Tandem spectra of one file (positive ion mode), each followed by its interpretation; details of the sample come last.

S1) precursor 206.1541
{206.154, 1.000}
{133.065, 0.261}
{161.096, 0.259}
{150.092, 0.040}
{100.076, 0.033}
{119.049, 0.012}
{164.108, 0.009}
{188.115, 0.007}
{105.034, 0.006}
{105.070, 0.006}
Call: Ion C13H20NO+, likely [M+H]+ of C13H19NO; structure open. Elutes at 8.8 min.
Peak assignments: 100.076 = C5H10NO+ | 119.049 = C8H7O+ (C5H13N lost) | 133.065 = C9H9O+ (C4H11N lost) | 150.092 = C9H12NO+ (C4H8 lost) | 161.096 = C11H13O+ (C2H7N lost) | 206.154 = precursor

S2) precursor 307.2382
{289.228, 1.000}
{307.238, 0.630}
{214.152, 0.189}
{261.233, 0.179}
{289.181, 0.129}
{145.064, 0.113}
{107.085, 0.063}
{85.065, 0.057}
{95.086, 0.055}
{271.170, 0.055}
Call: Composition C18H31N2O2+; not identified further. Elutes at 8.8 min.
Peak assignments: 85.065 = C5H9O+ | 95.086 = C7H11+ | 107.085 = C8H11+ | 145.064 = C10H9O+ | 261.233 = C17H29N2+ (CH2O2 lost) | 289.228 = C18H29N2O+ (H2O lost) | 307.238 = precursor

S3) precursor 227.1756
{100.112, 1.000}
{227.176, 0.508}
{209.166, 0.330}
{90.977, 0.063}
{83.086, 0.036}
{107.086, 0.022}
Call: Composition C12H23N2O2+; not identified further. Elutes at 8.8 min.
Peak assignments: 100.112 = C6H14N+ | 209.166 = C12H21N2O+ (H2O lost) | 227.176 = precursor

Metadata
Source given for the study: environmental samples
Acquired on: Q Exactive
Setting: coral reef
Material: reef water dissolved organic matter
Title: Moorea2021 Diel PearlJam Recharge
Accession: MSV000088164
